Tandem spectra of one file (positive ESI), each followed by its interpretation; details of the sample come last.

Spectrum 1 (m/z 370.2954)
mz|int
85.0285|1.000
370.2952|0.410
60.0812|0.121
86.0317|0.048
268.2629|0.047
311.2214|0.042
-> CAR 14:1, C21H39NO4, [M+H]+; acylcarnitine by its class-specific fragments. RT 4.8 min.
Fragment ions: m/z 60.0812 C3H10N+; m/z 85.0285 C4H5O2+; m/z 268.2629 C17H34NO+; m/z 311.2214 C18H31O4+ loss of C3H9N; m/z 370.2952 precursor

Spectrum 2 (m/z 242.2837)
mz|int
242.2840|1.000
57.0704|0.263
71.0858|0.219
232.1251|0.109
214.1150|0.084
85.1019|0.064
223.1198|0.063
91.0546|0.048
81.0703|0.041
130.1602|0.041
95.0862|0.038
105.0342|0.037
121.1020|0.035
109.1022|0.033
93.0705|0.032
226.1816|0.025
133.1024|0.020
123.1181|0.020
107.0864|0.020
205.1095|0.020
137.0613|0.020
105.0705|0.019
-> Ion formula C16H36N+; adduct and structure open. RT 4.7 min.
Fragment ions: m/z 57.0704 C4H9+; m/z 71.0858 C5H11+; m/z 85.1019 C6H13+; m/z 130.1602 C8H20N+; m/z 242.2840 precursor

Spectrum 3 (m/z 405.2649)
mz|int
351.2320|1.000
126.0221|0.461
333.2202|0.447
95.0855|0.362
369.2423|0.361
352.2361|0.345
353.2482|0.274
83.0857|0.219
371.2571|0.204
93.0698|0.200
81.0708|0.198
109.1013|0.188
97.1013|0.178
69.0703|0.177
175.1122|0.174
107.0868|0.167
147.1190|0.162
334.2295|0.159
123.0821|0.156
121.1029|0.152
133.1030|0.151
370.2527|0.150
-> C24H37O5+; most likely C24H36O5 as [M+H]+. No structure assigned. Likely class: Steroids and steroid derivatives. RT 4.8 min.
Structure candidates for C24H36O5 [M+H]+, most likely first: 0.07 6,7-diketolithocholic acid, CC(CCC(=O)O)C1CCC2C3C(=O)C(=O)C4CC(O)CCC4(C)C3CCC12C; 0.04 2beta,3beta-Dihydroxy-6-oxo-5alpha-chol-7-en-24-oic acid, CC(CCC(=O)O)C1CCC2C3=CC(=O)C4CC(O)C(O)CC4(C)C3CCC21C; 0.89 none of these
Fragment ions: m/z 69.0703 C5H9+; m/z 81.0708 C6H9+; m/z 83.0857 C6H11+; m/z 93.0698 C7H9+; m/z 95.0855 C7H11+; m/z 97.1013 C7H13+; m/z 109.1013 C8H13+; m/z 175.1122 C12H15O+; m/z 333.2202 C24H29O+ loss of H8O4; m/z 334.2295 C24H30O+•; m/z 351.2320 C24H31O2+ loss of 3 H2O; m/z 369.2423 C24H33O3+ loss of 2 H2O; m/z 370.2527 C24H34O3+•

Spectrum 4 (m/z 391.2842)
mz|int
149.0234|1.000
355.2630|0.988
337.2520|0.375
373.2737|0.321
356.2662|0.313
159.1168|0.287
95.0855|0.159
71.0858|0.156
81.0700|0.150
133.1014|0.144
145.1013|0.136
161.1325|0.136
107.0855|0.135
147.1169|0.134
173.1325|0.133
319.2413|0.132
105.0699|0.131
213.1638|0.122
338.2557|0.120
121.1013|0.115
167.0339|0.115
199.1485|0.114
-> Ion formula C24H39O4+; adduct and structure open. Likely class: Steroids and steroid derivatives. RT 4.7 min.
Fragment ions: m/z 71.0858 C5H11+; m/z 81.0700 C6H9+; m/z 95.0855 C7H11+; m/z 105.0699 C8H9+; m/z 107.0855 C8H11+; m/z 121.1013 C9H13+; m/z 133.1014 C10H13+; m/z 145.1013 C11H13+; m/z 147.1169 C11H15+; m/z 149.0234 C8H5O3+; m/z 159.1168 C12H15+; m/z 161.1325 C12H17+; m/z 167.0339 C8H7O4+; m/z 173.1325 C13H17+; m/z 199.1485 C15H19+; m/z 213.1638 C16H21+; m/z 319.2413 C24H31+ loss of H8O4; m/z 337.2520 C24H33O+ loss of 3 H2O; m/z 355.2630 C24H35O2+ loss of 2 H2O; m/z 373.2737 C24H37O3+ loss of H2O

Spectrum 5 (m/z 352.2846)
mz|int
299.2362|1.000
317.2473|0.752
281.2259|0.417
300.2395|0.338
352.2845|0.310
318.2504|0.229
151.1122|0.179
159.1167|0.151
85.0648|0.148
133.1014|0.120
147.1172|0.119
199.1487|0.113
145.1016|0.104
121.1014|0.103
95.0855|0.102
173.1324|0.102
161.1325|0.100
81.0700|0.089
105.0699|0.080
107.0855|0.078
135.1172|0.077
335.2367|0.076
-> Ion formula C21H38NO3+; adduct and structure open. Likely class: Steroids and steroid derivatives. RT 4.7 min.
Fragment ions: m/z 81.0700 C6H9+; m/z 85.0648 C5H9O+; m/z 95.0855 C7H11+; m/z 105.0699 C8H9+; m/z 107.0855 C8H11+; m/z 121.1014 C9H13+; m/z 133.1014 C10H13+; m/z 135.1172 C10H15+; m/z 145.1016 C11H13+; m/z 147.1172 C11H15+; m/z 151.1122 C10H15O+; m/z 159.1167 C12H15+; m/z 161.1325 C12H17+; m/z 173.1324 C13H17+; m/z 281.2259 C21H29+ loss of H9NO3; m/z 299.2362 C21H31O+ loss of 2 H2O + NH3; m/z 317.2473 C21H33O2+ loss of H2O + NH3; m/z 352.2845 precursor

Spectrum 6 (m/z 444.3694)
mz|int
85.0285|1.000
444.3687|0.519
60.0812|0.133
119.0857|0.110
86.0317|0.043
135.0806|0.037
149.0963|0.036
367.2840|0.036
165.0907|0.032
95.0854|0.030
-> CAR 18:0;O, C25H49NO5, [M+H]+; acylcarnitine by its class-specific fragments. RT 4.9 min.
Fragment ions: m/z 60.0812 C3H10N+; m/z 85.0285 C4H5O2+; m/z 119.0857 C9H11+; m/z 444.3687 precursor

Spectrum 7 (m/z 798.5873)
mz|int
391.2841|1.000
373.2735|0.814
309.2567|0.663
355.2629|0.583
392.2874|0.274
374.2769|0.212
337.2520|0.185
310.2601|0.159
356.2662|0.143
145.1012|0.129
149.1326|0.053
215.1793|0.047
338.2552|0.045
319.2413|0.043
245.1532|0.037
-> Ion formula C48H80NO8+; adduct and structure open. Another ion of the same compound would help confirm this. RT 4.8 min.
Fragment ions: m/z 145.1012 C11H13+; m/z 149.1326 C11H17+; m/z 215.1793 C16H23+; m/z 309.2567 C23H33+; m/z 319.2413 C24H31+; m/z 337.2520 C24H33O+; m/z 355.2629 C24H35O2+; m/z 373.2735 C24H37O3+; m/z 391.2841 C24H39O4+

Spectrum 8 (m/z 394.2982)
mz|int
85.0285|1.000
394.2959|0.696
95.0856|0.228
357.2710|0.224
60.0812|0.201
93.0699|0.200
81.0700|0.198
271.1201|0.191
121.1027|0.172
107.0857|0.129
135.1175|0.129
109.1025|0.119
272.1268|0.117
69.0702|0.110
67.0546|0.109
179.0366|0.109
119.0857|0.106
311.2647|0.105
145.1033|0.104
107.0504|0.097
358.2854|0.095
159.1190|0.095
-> Ion formula C23H40NO4+; adduct and structure open. Likely class: Fatty Acyls. RT 4.9 min.
Fragment ions: m/z 60.0812 C3H10N+; m/z 67.0546 C5H7+; m/z 69.0702 C5H9+; m/z 81.0700 C6H9+; m/z 85.0285 C4H5O2+; m/z 93.0699 C7H9+; m/z 95.0856 C7H11+; m/z 107.0857 C8H11+; m/z 119.0857 C9H11+; m/z 135.1175 C10H15+; m/z 394.2959 precursor

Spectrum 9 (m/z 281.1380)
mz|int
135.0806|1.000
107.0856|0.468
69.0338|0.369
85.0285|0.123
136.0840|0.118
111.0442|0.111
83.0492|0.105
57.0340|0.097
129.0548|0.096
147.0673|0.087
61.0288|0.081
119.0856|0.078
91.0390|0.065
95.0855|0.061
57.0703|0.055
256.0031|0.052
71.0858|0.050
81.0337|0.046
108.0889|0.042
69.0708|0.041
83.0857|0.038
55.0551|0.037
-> Ion formula C15H21O5+; adduct and structure open. RT 4.9 min.
Structure candidates for C15H22O6 [M+H-H2O]+, most likely first: 0.27 Cc1ccc(C2OC(CO)C(O)C(C(O)CO)O2)cc1C; 0.09 Cc1ccc(C2OCC(O)C(C(O)C(O)CO)O2)cc1C; 0.07 Cc1ccc(C2OCC(O)C(C(O)C(O)CO)O2)c(C)c1; 0.57 none of these
Fragment ions: m/z 57.0340 C3H5O+; m/z 57.0703 C4H9+; m/z 61.0288 C2H5O2+; m/z 69.0338 C4H5O+; m/z 69.0708 C5H9+; m/z 71.0858 C5H11+; m/z 81.0337 C5H5O+; m/z 83.0492 C5H7O+; m/z 85.0285 C4H5O2+; m/z 91.0390 C3H7O3+; m/z 95.0855 C7H11+; m/z 107.0856 C8H11+; m/z 111.0442 C6H7O2+; m/z 119.0856 C9H11+; m/z 129.0548 C6H9O3+; m/z 135.0806 C9H11O+

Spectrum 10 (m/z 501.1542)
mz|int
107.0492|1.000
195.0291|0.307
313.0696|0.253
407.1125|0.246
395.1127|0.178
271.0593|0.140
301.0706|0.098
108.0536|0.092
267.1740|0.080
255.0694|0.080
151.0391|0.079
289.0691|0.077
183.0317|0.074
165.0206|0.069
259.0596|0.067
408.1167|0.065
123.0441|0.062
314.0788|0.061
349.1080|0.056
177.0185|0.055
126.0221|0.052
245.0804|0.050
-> C29H25O8+; most likely C29H24O8 as [M+H]+. No structure assigned. Likely class: Diarylheptanoids. RT 4.7 min.
Structure candidates for C29H24O8 [M+H]+, most likely first: 0.13 gericudranin D, O=C1c2c(O)c(Cc3ccc(O)cc3)c(O)c(Cc3ccc(O)cc3)c2OC(c2ccc(O)cc2)C1O; 0.87 none of these
Fragment ions: m/z 107.0492 C7H7O+; m/z 123.0441 C7H7O2+; m/z 151.0391 C8H7O3+; m/z 177.0185 C9H5O4+; m/z 195.0291 C9H7O5+; m/z 245.0804 C14H13O4+; m/z 259.0596 C14H11O5+; m/z 271.0593 C15H11O5+; m/z 289.0691 C15H13O6+; m/z 301.0706 C16H13O6+; m/z 313.0696 C17H13O6+; m/z 349.1080 C21H17O5+; m/z 395.1127 C22H19O7+; m/z 407.1125 C23H19O7+ loss of C6H6O

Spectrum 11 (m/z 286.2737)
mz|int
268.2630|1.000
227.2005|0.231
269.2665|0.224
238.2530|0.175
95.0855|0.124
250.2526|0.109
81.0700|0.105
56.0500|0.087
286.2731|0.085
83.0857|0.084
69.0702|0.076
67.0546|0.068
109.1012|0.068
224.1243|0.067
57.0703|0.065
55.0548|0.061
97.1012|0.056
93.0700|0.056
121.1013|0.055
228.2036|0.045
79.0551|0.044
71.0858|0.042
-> C17H36NO2+; most likely C17H35NO2 as [M+H]+. No structure assigned. RT 4.8 min.
Fragment ions: m/z 55.0548 C4H7+; m/z 56.0500 C3H6N+; m/z 57.0703 C4H9+; m/z 67.0546 C5H7+; m/z 69.0702 C5H9+; m/z 71.0858 C5H11+; m/z 79.0551 C6H7+; m/z 81.0700 C6H9+; m/z 83.0857 C6H11+; m/z 93.0700 C7H9+; m/z 95.0855 C7H11+; m/z 97.1012 C7H13+; m/z 109.1012 C8H13+; m/z 121.1013 C9H13+; m/z 227.2005 C14H27O2+ loss of C3H9N; m/z 238.2530 C16H32N+ loss of CH4O2; m/z 250.2526 C17H32N+ loss of 2 H2O; m/z 268.2630 C17H34NO+ loss of H2O; m/z 286.2731 precursor

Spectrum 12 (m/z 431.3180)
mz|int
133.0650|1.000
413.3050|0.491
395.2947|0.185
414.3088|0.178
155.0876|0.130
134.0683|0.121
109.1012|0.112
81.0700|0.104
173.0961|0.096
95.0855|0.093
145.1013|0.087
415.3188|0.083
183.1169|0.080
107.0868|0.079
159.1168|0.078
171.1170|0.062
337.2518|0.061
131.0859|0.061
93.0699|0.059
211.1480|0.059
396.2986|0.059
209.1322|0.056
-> Ion formula C27H43O4+; adduct and structure open. RT 4.6 min.
Fragment ions: m/z 81.0700 C6H9+; m/z 93.0699 C7H9+; m/z 95.0855 C7H11+; m/z 109.1012 C8H13+; m/z 131.0859 C10H11+; m/z 133.0650 C9H9O+; m/z 145.1013 C11H13+; m/z 159.1168 C12H15+; m/z 171.1170 C13H15+; m/z 173.0961 C12H13O+; m/z 183.1169 C14H15+; m/z 209.1322 C16H17+; m/z 211.1480 C16H19+; m/z 337.2518 C24H33O+ loss of C3H10O3; m/z 395.2947 C27H39O2+ loss of 2 H2O; m/z 413.3050 C27H41O3+ loss of H2O

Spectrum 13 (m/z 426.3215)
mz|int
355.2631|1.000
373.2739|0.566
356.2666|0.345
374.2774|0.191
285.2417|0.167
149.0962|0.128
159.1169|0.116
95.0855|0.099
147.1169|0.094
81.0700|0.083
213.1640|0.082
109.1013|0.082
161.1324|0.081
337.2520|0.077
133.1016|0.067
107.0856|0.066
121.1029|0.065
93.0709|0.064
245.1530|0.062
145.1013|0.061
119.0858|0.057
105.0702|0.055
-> cholic acid, CC(CCC(=O)O)C1CCC2C3C(O)CC4CC(O)CCC4(C)C3CC(O)C12C or a close isomer (C24H40O5, [M+NH4]+). RT 4.8 min.
Structure candidates for C24H40O5 [M+NH4]+, most likely first: 0.45 cholic acid, CC(CCC(=O)O)C1CCC2C3C(O)CC4CC(O)CCC4(C)C3CC(O)C12C; 0.10 Muricholic acid, CC(CCC(=O)O)C1CCC2C3C(O)C(O)C4CC(O)CCC4(C)C3CCC12C; 0.07 CC(CCC(=O)O)C1C(O)CC2C3C(O)CC4CCCCC4(C)C3CC(O)C21C; 0.05 CC(CCC(=O)O)C1CC(O)C2C3CCC4CC(O)CCC4(C)C3C(O)CC12C; 0.04 1,3,12-Trihydroxycholan-24-oic acid, CC(CCC(=O)O)C1CCC2C3CCC4CC(O)CC(O)C4(C)C3CC(O)C12C; 0.29 none of these
Fragment ions: m/z 81.0700 C6H9+; m/z 93.0709 C7H9+; m/z 95.0855 C7H11+; m/z 105.0702 C8H9+; m/z 107.0856 C8H11+; m/z 109.1013 C8H13+; m/z 119.0858 C9H11+; m/z 133.1016 C10H13+; m/z 145.1013 C11H13+; m/z 147.1169 C11H15+; m/z 149.0962 C10H13O+; m/z 159.1169 C12H15+; m/z 161.1324 C12H17+; m/z 213.1640 C16H21+; m/z 285.2417 C17H33O3+; m/z 337.2520 C24H33O+ loss of H11NO4; m/z 355.2631 C24H35O2+ loss of H9NO3; m/z 373.2739 C24H37O3+ loss of 2 H2O + NH3

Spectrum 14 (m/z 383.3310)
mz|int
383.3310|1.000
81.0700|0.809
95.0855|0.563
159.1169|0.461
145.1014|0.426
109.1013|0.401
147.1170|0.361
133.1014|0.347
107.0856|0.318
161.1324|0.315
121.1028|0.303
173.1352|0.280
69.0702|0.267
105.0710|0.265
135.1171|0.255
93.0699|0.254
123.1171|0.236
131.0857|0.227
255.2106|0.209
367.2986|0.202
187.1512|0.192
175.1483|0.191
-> [M+H-H2O]+ of 24-oxocholesterol (LMST01010133) (C27H44O2); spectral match. CC(C)C(=O)CCC(C)C1CCC2C3CC=C4CC(O)CCC4(C)C3CCC12C. RT 4.8 min.
Fragment ions: m/z 69.0702 C5H9+; m/z 81.0700 C6H9+; m/z 93.0699 C7H9+; m/z 95.0855 C7H11+; m/z 107.0856 C8H11+; m/z 109.1013 C8H13+; m/z 123.1171 C9H15+; m/z 131.0857 C10H11+; m/z 133.1014 C10H13+; m/z 135.1171 C10H15+; m/z 145.1014 C11H13+; m/z 147.1170 C11H15+; m/z 159.1169 C12H15+; m/z 161.1324 C12H17+; m/z 175.1483 C13H19+; m/z 255.2106 C19H27+; m/z 383.3310 precursor

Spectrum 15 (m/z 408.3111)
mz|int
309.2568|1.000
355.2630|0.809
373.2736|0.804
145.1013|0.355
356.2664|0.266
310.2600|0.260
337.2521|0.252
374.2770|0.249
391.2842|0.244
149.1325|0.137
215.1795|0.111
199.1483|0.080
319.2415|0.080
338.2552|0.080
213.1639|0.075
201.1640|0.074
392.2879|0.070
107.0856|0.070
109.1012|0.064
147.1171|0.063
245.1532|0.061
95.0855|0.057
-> Formula C24H38O4, ion [M+NH4]+. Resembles 12-Ketolithocholic acid (CC(CCC(=O)O)C1CCC2C3CCC4CC(O)CCC4(C)C3CC(=O)C12C) but not peak for peak; possibly an isomer. Class: Lipids and lipid-like molecules > Steroids and steroid derivatives. RT 4.8 min.
Fragment ions: m/z 95.0855 C7H11+; m/z 107.0856 C8H11+; m/z 109.1012 C8H13+; m/z 145.1013 C11H13+; m/z 147.1171 C11H15+; m/z 149.1325 C11H17+; m/z 199.1483 C15H19+; m/z 201.1640 C15H21+; m/z 213.1639 C16H21+; m/z 215.1795 C16H23+; m/z 309.2568 C23H33+ loss of CH9NO4; m/z 337.2521 C24H33O+ loss of H9NO3; m/z 355.2630 C24H35O2+ loss of 2 H2O + NH3; m/z 373.2736 C24H37O3+ loss of H2O + NH3; m/z 391.2842 C24H39O4+ loss of NH3

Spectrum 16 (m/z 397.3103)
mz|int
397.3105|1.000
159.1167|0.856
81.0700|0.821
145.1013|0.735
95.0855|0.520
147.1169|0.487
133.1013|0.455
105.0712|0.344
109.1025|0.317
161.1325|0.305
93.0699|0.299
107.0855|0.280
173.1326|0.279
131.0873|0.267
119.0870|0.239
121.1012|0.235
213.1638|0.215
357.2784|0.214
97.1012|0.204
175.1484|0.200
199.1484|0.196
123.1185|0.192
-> Ion formula C27H41O2+; adduct and structure open. Likely class: Steroids and steroid derivatives. RT 4.7 min.
Fragment ions: m/z 81.0700 C6H9+; m/z 93.0699 C7H9+; m/z 95.0855 C7H11+; m/z 97.1012 C7H13+; m/z 107.0855 C8H11+; m/z 121.1012 C9H13+; m/z 133.1013 C10H13+; m/z 145.1013 C11H13+; m/z 147.1169 C11H15+; m/z 159.1167 C12H15+; m/z 161.1325 C12H17+; m/z 173.1326 C13H17+; m/z 175.1484 C13H19+; m/z 199.1484 C15H19+; m/z 213.1638 C16H21+; m/z 357.2784 C24H37O2+ loss of C3H4; m/z 397.3105 precursor

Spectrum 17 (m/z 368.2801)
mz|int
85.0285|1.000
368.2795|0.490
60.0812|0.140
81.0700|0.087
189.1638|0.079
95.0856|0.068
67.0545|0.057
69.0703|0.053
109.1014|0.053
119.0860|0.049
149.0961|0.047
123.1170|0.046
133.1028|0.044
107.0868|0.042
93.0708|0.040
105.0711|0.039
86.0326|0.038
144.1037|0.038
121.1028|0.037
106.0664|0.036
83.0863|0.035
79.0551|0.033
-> Ion formula C21H38NO4+; adduct and structure open. Likely class: Fatty Acyls. RT 4.7 min.
Fragment ions: m/z 60.0812 C3H10N+; m/z 67.0545 C5H7+; m/z 69.0703 C5H9+; m/z 81.0700 C6H9+; m/z 85.0285 C4H5O2+; m/z 95.0856 C7H11+; m/z 109.1014 C8H13+; m/z 119.0860 C9H11+; m/z 123.1170 C9H15+; m/z 149.0961 C10H13O+; m/z 189.1638 C14H21+; m/z 368.2795 precursor

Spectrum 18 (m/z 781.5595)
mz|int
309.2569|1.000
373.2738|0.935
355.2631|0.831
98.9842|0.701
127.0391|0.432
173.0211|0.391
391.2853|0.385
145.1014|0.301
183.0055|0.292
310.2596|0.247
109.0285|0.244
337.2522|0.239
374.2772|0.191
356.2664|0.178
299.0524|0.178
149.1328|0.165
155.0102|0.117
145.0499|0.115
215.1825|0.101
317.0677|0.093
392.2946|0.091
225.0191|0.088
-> Ion formula C48H77O8+; adduct and structure open. RT 4.8 min.
Fragment ions: m/z 109.0285 C6H5O2+; m/z 127.0391 C6H7O3+; m/z 145.0499 C6H9O4+; m/z 145.1014 C11H13+; m/z 149.1328 C11H17+; m/z 309.2569 C23H33+; m/z 317.0677 C16H13O7+; m/z 337.2522 C24H33O+; m/z 355.2631 C24H35O2+; m/z 373.2738 C24H37O3+; m/z 391.2853 C24H39O4+

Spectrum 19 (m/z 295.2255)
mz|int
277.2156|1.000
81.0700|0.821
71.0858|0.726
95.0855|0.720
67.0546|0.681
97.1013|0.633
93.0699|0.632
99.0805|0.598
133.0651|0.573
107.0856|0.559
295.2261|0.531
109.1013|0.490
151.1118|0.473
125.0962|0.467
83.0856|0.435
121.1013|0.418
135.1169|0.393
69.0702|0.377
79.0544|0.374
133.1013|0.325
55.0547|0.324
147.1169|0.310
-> Ion formula C18H31O3+; adduct and structure open. RT 4.9 min.
Fragment ions: m/z 55.0547 C4H7+; m/z 67.0546 C5H7+; m/z 69.0702 C5H9+; m/z 71.0858 C5H11+; m/z 79.0544 C6H7+; m/z 81.0700 C6H9+; m/z 83.0856 C6H11+; m/z 93.0699 C7H9+; m/z 95.0855 C7H11+; m/z 97.1013 C7H13+; m/z 99.0805 C6H11O+; m/z 107.0856 C8H11+; m/z 109.1013 C8H13+; m/z 121.1013 C9H13+; m/z 125.0962 C8H13O+; m/z 133.0651 C9H9O+; m/z 133.1013 C10H13+; m/z 135.1169 C10H15+; m/z 147.1169 C11H15+; m/z 151.1118 C10H15O+; m/z 277.2156 C18H29O2+ loss of H2O; m/z 295.2261 precursor

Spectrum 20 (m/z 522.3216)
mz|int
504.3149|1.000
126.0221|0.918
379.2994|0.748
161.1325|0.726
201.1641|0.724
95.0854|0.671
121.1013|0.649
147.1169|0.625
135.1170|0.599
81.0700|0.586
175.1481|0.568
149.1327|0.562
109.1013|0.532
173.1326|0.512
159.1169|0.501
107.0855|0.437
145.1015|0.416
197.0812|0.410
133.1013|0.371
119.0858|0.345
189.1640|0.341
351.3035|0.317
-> Ion formula C29H48NO5S+; adduct and structure open. Likely class: Steroids and steroid derivatives. RT 4.6 min.
Fragment ions: m/z 81.0700 C6H9+; m/z 95.0854 C7H11+; m/z 107.0855 C8H11+; m/z 109.1013 C8H13+; m/z 119.0858 C9H11+; m/z 121.1013 C9H13+; m/z 126.0221 C2H8NO3S+; m/z 133.1013 C10H13+; m/z 135.1170 C10H15+; m/z 145.1015 C11H13+; m/z 147.1169 C11H15+; m/z 149.1327 C11H17+; m/z 159.1169 C12H15+; m/z 161.1325 C12H17+; m/z 173.1326 C13H17+; m/z 175.1481 C13H19+; m/z 189.1640 C14H21+; m/z 197.0812 C10H13O4+; m/z 201.1641 C15H21+; m/z 351.3035 C26H39+; m/z 379.2994 C27H39O+; m/z 504.3149 C29H46NO4S+ loss of H2O

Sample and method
Organism or sample type: Mus musculus
Acquired on: Q-Exactive
Preparation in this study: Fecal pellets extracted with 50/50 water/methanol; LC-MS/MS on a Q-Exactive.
This injection: cage: 9; genotype: LDLR knockout; dose: 4 weeks; time: collection 4; material: feces; extract: 50/50 water/methanol; latitude and longitude as deposited: 32.84 N, 117.26 W; medium: high-fat diet; treatment: intermittent hypoxia (IHH); setting: In chamber
Study: Mouse Fecal Metabolites
Keywords: Mouse, Fecal, Feces
